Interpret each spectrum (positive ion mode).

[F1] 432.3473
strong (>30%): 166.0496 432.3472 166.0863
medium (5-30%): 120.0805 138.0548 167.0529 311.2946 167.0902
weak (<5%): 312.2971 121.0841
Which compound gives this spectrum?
C27H46NO3+; most likely C27H45NO3 as [M+H]+. No structure assigned. tR 485 s.
Peak formulas, by exact mass: 120.0805 C8H10N+; 138.0548 C7H8NO2+; 166.0496 C8H8NO3+; 166.0863 C9H12NO2+; 311.2946 C20H39O2+; 432.3472 C27H46NO3+ precursor
Candidates for C27H45NO3 [M+H]+, with the chance of each: Cc1cc(O)c(N=O)c2c1OC(C)(CCCC(C)CCCC(C)CCCC(C)C)CC2: 0.10; N-Stearoyl phenylalanine, CCCCCCCCCCCCCCCCCC(=O)NC(Cc1ccccc1)C(=O)O: 0.03; other: 0.87

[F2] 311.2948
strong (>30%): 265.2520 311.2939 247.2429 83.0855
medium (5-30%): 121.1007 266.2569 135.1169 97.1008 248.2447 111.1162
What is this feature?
C20H39O2+; most likely C20H38O2 as [M+H]+. No structure assigned. Class: Fatty Acyls. tR 460 s.
Peak formulas, by exact mass: 83.0855 C6H11+; 97.1008 C7H13+; 111.1162 C8H15+; 121.1007 C9H13+; 135.1169 C10H15+; 265.2520 C18H33O+; 311.2939 C20H39O2+ precursor

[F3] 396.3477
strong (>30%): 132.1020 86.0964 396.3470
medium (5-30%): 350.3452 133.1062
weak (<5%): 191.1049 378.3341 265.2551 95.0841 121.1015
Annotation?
FA 18:1 amide of leucine, C24H45NO3, [M+H]+ (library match). Compound class: N-acyl amide. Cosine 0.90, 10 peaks. tR 464 s.
Peak formulas, by exact mass: 86.0964 C5H12N+; 121.1015 C9H13+; 132.1020 C6H14NO2+; 396.3470 C24H46NO3+ precursor

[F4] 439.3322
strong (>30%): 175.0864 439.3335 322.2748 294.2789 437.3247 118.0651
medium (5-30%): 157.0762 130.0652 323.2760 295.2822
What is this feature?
C28H43N2O2+; most likely C28H42N2O2 as [M+H]+. No structure assigned. Class: Indoles and derivatives. tR 468 s.
Peak formulas, by exact mass: 118.0651 C8H8N+; 130.0652 C9H8N+; 157.0762 C10H9N2+; 175.0864 C10H11N2O+; 294.2789 C19H36NO+; 439.3335 C28H43N2O2+ precursor
Candidates for C28H42N2O2 [M+H]+, with the chance of each: N-[2-(1H-indol-3-yl)-2-oxoethyl]octadec-9-enamide, CCCCCCCCC=CCCCCCCCC(=O)NCC(=O)c1c[nH]c2ccccc12 (in silico): 0.19; other: 0.81

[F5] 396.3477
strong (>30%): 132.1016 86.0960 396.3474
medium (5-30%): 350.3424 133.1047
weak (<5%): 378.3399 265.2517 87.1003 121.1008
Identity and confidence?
FA 18:1 amide of leucine, C24H45NO3, [M+H]+ (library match). Class: N-acyl amide. tR 462 s.
Peak formulas, by exact mass: 86.0960 C5H12N+; 121.1008 C9H13+; 132.1016 C6H14NO2+; 265.2517 C18H33O+; 350.3424 C23H44NO+

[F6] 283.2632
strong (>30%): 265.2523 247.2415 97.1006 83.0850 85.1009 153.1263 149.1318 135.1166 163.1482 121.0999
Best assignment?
Ion formula C18H35O2+; adduct and structure open. tR 466 s.
Peak formulas, by exact mass: 83.0850 C6H11+; 85.1009 C6H13+; 97.1006 C7H13+; 135.1166 C10H15+; 149.1318 C11H17+; 153.1263 C10H17O+; 247.2415 C18H31+; 265.2523 C18H33O+

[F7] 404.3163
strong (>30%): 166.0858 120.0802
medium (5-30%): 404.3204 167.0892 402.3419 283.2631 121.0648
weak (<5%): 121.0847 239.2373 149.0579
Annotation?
Level 2: Phe-C16:0 | C25H41NO3 | [M+H]+ | CCCCCCCCCCCCCCCC(=O)NC(Cc1ccccc1)C(=O)O Ambiguous: FA 16:0 amide of phenylalanine fits too. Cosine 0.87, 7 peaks. tR 454 s.
Peak formulas, by exact mass: 120.0802 C8H10N+; 166.0858 C9H12NO2+; 239.2373 C16H31O+; 283.2631 C18H35O2+

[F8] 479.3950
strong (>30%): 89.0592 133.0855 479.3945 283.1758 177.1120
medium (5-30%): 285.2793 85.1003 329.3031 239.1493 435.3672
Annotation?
C26H55O7+; most likely C26H54O7 as [M+H]+. No structure assigned. Class: Organooxygen compounds. tR 441 s.
Peak formulas, by exact mass: 85.1003 C6H13+; 239.1493 C10H23O6+; 285.2793 C18H37O2+; 329.3031 C20H41O3+; 435.3672 C24H51O6+; 479.3945 C26H55O7+ precursor
Candidates for C26H54O7 [M+H]+, with the chance of each: 3,6,9,12,15,18-Hexaoxadotriacontan-1-ol, CCCCCCCCCCCCCCOCCOCCOCCOCCOCCOCCO: 0.47; other: 0.53

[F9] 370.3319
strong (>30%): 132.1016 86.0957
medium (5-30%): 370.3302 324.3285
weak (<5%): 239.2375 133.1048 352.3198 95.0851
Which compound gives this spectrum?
C22H44NO3+; most likely C22H43NO3 as [M+H]+. No structure assigned. Class: Carboxylic acids and derivatives. tR 455 s.
Peak formulas, by exact mass: 86.0957 C5H12N+; 132.1016 C6H14NO2+
Candidates for C22H43NO3 [M+H]+, with the chance of each: Leu-C16:0, CCCCCCCCCCCCCCCC(=O)NC(CC(C)C)C(=O)O: 0.30; N-Palmitoyl isoleucine, CCCCCCCCCCCCCCCC(=O)NC(C(=O)O)C(C)CC: 0.09; other: 0.61

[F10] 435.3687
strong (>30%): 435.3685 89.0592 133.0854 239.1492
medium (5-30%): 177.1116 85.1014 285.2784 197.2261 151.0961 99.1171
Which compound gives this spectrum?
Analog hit: Laureth-5 | CCCCCCCCCCCCOCCOCCOCCOCCOCCO | [M+H]+ | delta +28.0313 | +C2H4. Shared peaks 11, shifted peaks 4. Formula C24H50O6, [M+H]+. Suggests C2H4 more (chain two carbons longer, or two methyls). The scaffold is a hypothesis. tR 442 s.
Peak formulas, by exact mass: 85.1014 C6H13+; 99.1171 C7H15+; 151.0961 C6H15O4+; 197.2261 C14H29+; 239.1492 C10H23O6+; 435.3685 C24H51O6+ precursor

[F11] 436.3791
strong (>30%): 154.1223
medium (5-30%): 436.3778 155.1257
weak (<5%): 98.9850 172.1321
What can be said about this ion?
C27H50NO3+; most likely C27H49NO3 as [M+H]+. No structure assigned. tR 480 s.
Peak formulas, by exact mass: 154.1223 C9H16NO+; 436.3778 C27H50NO3+ precursor

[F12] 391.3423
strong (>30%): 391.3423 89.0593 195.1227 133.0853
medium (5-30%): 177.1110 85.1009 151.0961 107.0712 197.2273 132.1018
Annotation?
C22H47O5+; most likely C22H46O5 as [M+H]+. No structure assigned. Class: Organooxygen compounds. tR 444 s.
Peak formulas, by exact mass: 85.1009 C6H13+; 151.0961 C6H15O4+; 195.1227 C8H19O5+
Candidates for C22H46O5 [M+H]+, with the chance of each: 2-[2-[2-(2-tetradecoxyethoxy)ethoxy]ethoxy]ethanol, CCCCCCCCCCCCCCOCCOCCOCCOCCO: 0.48; other: 0.52

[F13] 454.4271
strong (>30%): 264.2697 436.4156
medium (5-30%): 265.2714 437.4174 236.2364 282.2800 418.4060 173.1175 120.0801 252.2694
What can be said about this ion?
[M+H]+ of Cer 28:1;O2, C28H55NO3 (rule-based lipid annotation). tR 500 s.
Peak formulas, by exact mass: 120.0801 C8H10N+; 173.1175 C9H17O3+; 236.2364 C16H30N+; 436.4156 C28H54NO2+

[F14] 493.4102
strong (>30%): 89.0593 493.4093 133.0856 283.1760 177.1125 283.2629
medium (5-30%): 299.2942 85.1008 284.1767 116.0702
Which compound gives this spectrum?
C27H57O7+; most likely C27H56O7 as [M+H]+. No structure assigned. Class: Organooxygen compounds. tR 460 s.
Peak formulas, by exact mass: 85.1008 C6H13+; 299.2942 C19H39O2+; 493.4093 C27H57O7+ precursor
Candidates for C27H56O7 [M+H]+, with the chance of each: CCCCCCCCCCCCCCCOCCOCCOCCOCCOCCOCCO: 0.45; other: 0.55

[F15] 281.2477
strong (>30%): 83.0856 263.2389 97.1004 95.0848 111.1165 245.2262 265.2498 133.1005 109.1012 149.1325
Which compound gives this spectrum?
Ion formula C18H33O2+; adduct and structure open. Class: Fatty Acyls. tR 442 s.
Peak formulas, by exact mass: 83.0856 C6H11+; 95.0848 C7H11+; 97.1004 C7H13+; 109.1012 C8H13+; 111.1165 C8H15+; 133.1005 C10H13+; 149.1325 C11H17+; 245.2262 C18H29+

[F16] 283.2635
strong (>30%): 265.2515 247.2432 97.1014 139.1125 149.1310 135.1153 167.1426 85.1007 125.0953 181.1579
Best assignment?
Ion formula C18H35O2+; adduct and structure open. tR 465 s.
Peak formulas, by exact mass: 85.1007 C6H13+; 97.1014 C7H13+; 125.0953 C8H13O+; 167.1426 C11H19O+; 181.1579 C12H21O+; 265.2515 C18H33O+

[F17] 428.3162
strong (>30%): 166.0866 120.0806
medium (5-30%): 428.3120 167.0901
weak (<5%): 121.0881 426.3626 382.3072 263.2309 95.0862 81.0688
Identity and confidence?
FA 18:2 amide of phenylalanine, C27H41NO3, [M+H]+ (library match). Belongs to N-acyl amide. tR 439 s.
Peak formulas, by exact mass: 81.0688 C6H9+; 95.0862 C7H11+; 120.0806 C8H10N+; 166.0866 C9H12NO2+; 428.3120 C27H42NO3+ precursor

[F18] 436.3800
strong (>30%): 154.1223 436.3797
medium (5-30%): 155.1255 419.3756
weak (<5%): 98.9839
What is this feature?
C27H50NO3+; most likely C27H49NO3 as [M+H]+. No structure assigned. tR 481 s.
Peak formulas, by exact mass: 154.1223 C9H16NO+; 436.3797 C27H50NO3+ precursor

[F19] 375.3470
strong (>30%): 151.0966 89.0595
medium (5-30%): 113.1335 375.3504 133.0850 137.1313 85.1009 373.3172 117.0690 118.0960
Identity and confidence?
C22H47O4+; most likely C22H46O4 as [M+H]+. No structure assigned. Class: Organooxygen compounds. tR 483 s.
Peak formulas, by exact mass: 85.1009 C6H13+; 137.1313 C10H17+; 151.0966 C6H15O4+; 375.3504 C22H47O4+ precursor
Candidates for C22H46O4 [M+H]+, with the chance of each: 2-[2-(2-hexadecoxyethoxy)ethoxy]ethanol, CCCCCCCCCCCCCCCCOCCOCCOCCO: 0.39; 2-[2-(2-hexadecan-6-yloxyethoxy)ethoxy]ethanol, CCCCCCCCCCC(CCCCC)OCCOCCOCCO: 0.05; 2-(3-hexadecoxy-2-methoxypropoxy)ethanol, CCCCCCCCCCCCCCCCOCC(COCCO)OC: 0.04; 2-[2-[2-(2-hexyldecoxy)ethoxy]ethoxy]ethanol, CCCCCCCCC(CCCCCC)COCCOCCOCCO: 0.03; other: 0.49

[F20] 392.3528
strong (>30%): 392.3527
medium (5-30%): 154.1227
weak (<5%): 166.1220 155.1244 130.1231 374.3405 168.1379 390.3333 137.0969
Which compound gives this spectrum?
Ion formula C25H46NO2+; adduct and structure open. tR 498 s.
Peak formulas, by exact mass: 130.1231 C7H16NO+; 154.1227 C9H16NO+; 166.1220 C10H16NO+; 168.1379 C10H18NO+; 374.3405 C25H44NO+; 392.3527 C25H46NO2+ precursor

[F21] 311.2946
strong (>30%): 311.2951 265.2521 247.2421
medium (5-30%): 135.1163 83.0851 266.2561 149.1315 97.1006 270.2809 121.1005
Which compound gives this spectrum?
C20H39O2+; most likely C20H38O2 as [M+H]+. No structure assigned. Class: Fatty Acyls. tR 462 s.
Peak formulas, by exact mass: 83.0851 C6H11+; 97.1006 C7H13+; 121.1005 C9H13+; 135.1163 C10H15+; 149.1315 C11H17+; 247.2421 C18H31+; 265.2521 C18H33O+; 311.2951 C20H39O2+ precursor

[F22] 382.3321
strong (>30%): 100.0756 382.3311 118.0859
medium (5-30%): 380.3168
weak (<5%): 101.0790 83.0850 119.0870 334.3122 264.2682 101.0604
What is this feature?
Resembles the [M+H]+ spectrum of FA 18:1 amide of gamma-aminobutyric acid (m/z 368.3159); the precursor differs by +CH2. (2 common, 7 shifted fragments) Formula C23H43NO3, [M+H]+. Probably one more CH2 (methylated form or homolog); the site is not known. The formula is firmer than the structure. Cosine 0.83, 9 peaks. tR 429 s.
Peak formulas, by exact mass: 83.0850 C6H11+; 100.0756 C5H10NO+; 101.0604 C5H9O2+; 118.0859 C5H12NO2+; 382.3311 C23H44NO3+ precursor

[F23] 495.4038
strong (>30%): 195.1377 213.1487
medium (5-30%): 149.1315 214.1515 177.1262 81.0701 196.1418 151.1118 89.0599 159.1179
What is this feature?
C30H55O5+; most likely C30H54O5 as [M+H]+. No structure assigned. tR 465 s.
Peak formulas, by exact mass: 81.0701 C6H9+; 149.1315 C11H17+; 151.1118 C10H15O+; 177.1262 C12H17O+; 195.1377 C12H19O2+; 213.1487 C12H21O3+

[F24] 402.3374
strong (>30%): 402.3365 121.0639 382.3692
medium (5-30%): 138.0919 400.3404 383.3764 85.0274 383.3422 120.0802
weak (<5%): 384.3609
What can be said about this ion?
C26H44NO2+; most likely C26H43NO2 as [M+H]+. No structure assigned. Class: Phenols. tR 452 s.
Peak formulas, by exact mass: 85.0274 C4H5O2+; 120.0802 C8H10N+; 121.0639 C8H9O+; 138.0919 C8H12NO+; 402.3365 C26H44NO2+ precursor

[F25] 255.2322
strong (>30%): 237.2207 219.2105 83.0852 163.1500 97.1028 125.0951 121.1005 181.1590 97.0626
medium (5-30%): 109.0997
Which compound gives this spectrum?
Ion formula C16H31O2+; adduct and structure open. tR 431 s.
Peak formulas, by exact mass: 83.0852 C6H11+; 121.1005 C9H13+; 125.0951 C8H13O+; 181.1590 C12H21O+; 219.2105 C16H27+; 237.2207 C16H29O+

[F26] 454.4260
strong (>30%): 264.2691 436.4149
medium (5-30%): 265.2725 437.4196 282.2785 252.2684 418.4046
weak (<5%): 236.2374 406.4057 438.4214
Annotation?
Cer 28:1;O2, C28H55NO3, [M+H]+; ceramide by its class-specific fragments. Sum composition; the individual chains are not resolved. tR 501 s.
Peak formulas, by exact mass: 236.2374 C16H30N+; 252.2684 C17H34N+; 282.2785 C18H36NO+; 418.4046 C28H52NO+; 436.4149 C28H54NO2+

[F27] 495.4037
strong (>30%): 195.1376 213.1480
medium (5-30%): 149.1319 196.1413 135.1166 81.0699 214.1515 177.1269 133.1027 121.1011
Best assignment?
C30H55O5+; most likely C30H54O5 as [M+H]+. No structure assigned. tR 468 s.
Peak formulas, by exact mass: 81.0699 C6H9+; 121.1011 C9H13+; 135.1166 C10H15+; 149.1319 C11H17+; 177.1269 C12H17O+; 195.1376 C12H19O2+; 213.1480 C12H21O3+

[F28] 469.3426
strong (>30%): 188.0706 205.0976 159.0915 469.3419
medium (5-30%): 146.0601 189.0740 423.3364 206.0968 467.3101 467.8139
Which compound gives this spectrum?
C29H45N2O3+; most likely C29H44N2O3 as [M+H]+. No structure assigned. Class: Carboxylic acids and derivatives. tR 449 s.
Peak formulas, by exact mass: 146.0601 C9H8NO+; 159.0915 C10H11N2+; 188.0706 C11H10NO2+; 205.0976 C11H13N2O2+; 206.0968 C15H12N+; 423.3364 C28H43N2O+; 469.3419 C29H45N2O3+ precursor

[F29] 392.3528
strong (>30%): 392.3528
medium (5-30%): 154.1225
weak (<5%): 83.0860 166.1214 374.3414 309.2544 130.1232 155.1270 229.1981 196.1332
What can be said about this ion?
Ion formula C25H46NO2+; adduct and structure open. tR 499 s.
Peak formulas, by exact mass: 83.0860 C6H11+; 130.1232 C7H16NO+; 154.1225 C9H16NO+; 166.1214 C10H16NO+; 196.1332 C11H18NO2+; 374.3414 C25H44NO+; 392.3528 C25H46NO2+ precursor

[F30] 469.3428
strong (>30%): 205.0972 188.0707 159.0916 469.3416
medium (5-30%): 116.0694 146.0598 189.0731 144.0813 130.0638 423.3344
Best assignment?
C29H45N2O3+; most likely C29H44N2O3 as [M+H]+. No structure assigned. Class: Carboxylic acids and derivatives. tR 450 s.
Peak formulas, by exact mass: 116.0694 C5H10NO2+; 144.0813 C10H10N+; 146.0598 C9H8NO+; 159.0916 C10H11N2+; 188.0707 C11H10NO2+; 205.0972 C11H13N2O2+; 423.3344 C28H43N2O+; 469.3416 C29H45N2O3+ precursor

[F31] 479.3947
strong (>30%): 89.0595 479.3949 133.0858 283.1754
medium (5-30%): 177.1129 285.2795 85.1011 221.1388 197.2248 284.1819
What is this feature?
C26H55O7+; most likely C26H54O7 as [M+H]+. No structure assigned. Class: Organooxygen compounds. tR 442 s.
Peak formulas, by exact mass: 85.1011 C6H13+; 283.1754 C12H27O7+; 479.3949 C26H55O7+ precursor
Candidates for C26H54O7 [M+H]+, with the chance of each: 3,6,9,12,15,18-Hexaoxadotriacontan-1-ol, CCCCCCCCCCCCCCOCCOCCOCCOCCOCCOCCO: 0.47; other: 0.53

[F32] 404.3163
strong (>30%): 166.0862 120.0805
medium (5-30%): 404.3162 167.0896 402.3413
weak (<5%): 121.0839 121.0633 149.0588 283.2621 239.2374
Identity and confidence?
Neutral formula C25H41NO3 ([M+H]+); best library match Phe-C16:0, SMILES C(CCCCCCCCCCCCC)CC(=O)NC(Cc1ccccc1)C(=O)O. Alternative with the same formula: FA 16:0 amide of phenylalanine. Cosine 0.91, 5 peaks. tR 454 s.
Peak formulas, by exact mass: 120.0805 C8H10N+; 149.0588 C9H9O2+; 166.0862 C9H12NO2+; 239.2374 C16H31O+; 283.2621 C18H35O2+; 404.3162 C25H42NO3+ precursor

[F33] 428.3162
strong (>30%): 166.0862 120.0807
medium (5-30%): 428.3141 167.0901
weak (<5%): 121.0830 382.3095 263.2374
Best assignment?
FA 18:2 amide of phenylalanine, C27H41NO3, [M+H]+ (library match). Belongs to N-acyl amide. tR 439 s.
Peak formulas, by exact mass: 120.0807 C8H10N+; 166.0862 C9H12NO2+; 263.2374 C18H31O+; 382.3095 C26H40NO+; 428.3141 C27H42NO3+ precursor

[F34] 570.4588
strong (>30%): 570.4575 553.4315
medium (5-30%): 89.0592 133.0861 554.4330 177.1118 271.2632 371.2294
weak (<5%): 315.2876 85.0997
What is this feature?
C29H64NO9+; most likely C29H60O9 as [M+NH4]+. No structure assigned. Class: Organooxygen compounds. tR 420 s.
Peak formulas, by exact mass: 89.0592 C4H9O2+; 133.0861 C6H13O3+; 177.1118 C8H17O4+; 271.2632 C17H35O2+; 553.4315 C29H61O9+; 570.4575 C29H64NO9+ precursor
Candidates for C29H60O9 [M+NH4]+, with the chance of each: CCCCCCCCCCCCCOCCOCCOCCOCCOCCOCCOCCOCCO: 0.33; CC(C)CCCCCCCCCCOCCOCCOCCOCCOCCOCCOCCOCCO: 0.07; other: 0.60

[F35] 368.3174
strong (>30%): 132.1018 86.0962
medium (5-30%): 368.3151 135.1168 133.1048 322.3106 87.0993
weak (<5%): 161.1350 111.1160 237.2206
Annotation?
[M+H]+ of FA 16:1 amide of leucine, C22H41NO3. tR 430 s.
Peak formulas, by exact mass: 86.0962 C5H12N+; 132.1018 C6H14NO2+; 135.1168 C10H15+; 322.3106 C21H40NO+; 368.3151 C22H42NO3+ precursor

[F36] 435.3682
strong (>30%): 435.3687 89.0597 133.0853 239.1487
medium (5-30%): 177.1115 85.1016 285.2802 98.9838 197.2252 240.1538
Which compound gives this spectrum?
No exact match. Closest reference: Laureth-5, CCCCCCCCCCCCOCCOCCOCCOCCOCCO ([M+H]+ 407.3367), shifted by +28.0313 (+C2H4). (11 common, 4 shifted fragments) Likely C24H50O6, observed as [M+H]+. Likely change: C2H4 more (chain two carbons longer, or two methyls). Treat the relationship as a lead only. tR 443 s.
Peak formulas, by exact mass: 85.1016 C6H13+; 197.2252 C14H29+; 239.1487 C10H23O6+; 435.3687 C24H51O6+ precursor

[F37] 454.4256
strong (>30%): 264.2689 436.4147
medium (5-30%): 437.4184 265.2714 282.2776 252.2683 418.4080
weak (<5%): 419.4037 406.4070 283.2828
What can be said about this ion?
[M+H]+ of Cer 28:1;O2, C28H55NO3 (rule-based lipid annotation). Sum composition; the individual chains are not resolved. tR 501 s.
Peak formulas, by exact mass: 252.2683 C17H34N+; 264.2689 C18H34N+; 282.2776 C18H36NO+; 436.4147 C28H54NO2+

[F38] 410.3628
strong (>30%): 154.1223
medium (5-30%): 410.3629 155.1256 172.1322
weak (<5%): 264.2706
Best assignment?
C25H48NO3+; most likely C25H47NO3 as [M+H]+. No structure assigned. Class: Carboxylic acids and derivatives. tR 474 s.
Peak formulas, by exact mass: 154.1223 C9H16NO+; 172.1322 C9H18NO2+; 410.3629 C25H48NO3+ precursor
Candidates for C25H47NO3 [M+H]+, with the chance of each: CCCCCCCCCCCCCCCC(=O)NCC1(CC(=O)O)CCCCC1 (in silico): 0.23; other: 0.77

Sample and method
Sample origin: Homo sapiens
Instrument: maXis impact HD
This injection: method: reverse-phase C18 LC-MS, maXis Impact HD qTOF; extract: 90% ethanol-water; material: stool (fecal swab)
Project: American Gut Phase 1 - Metabolomics
MassIVE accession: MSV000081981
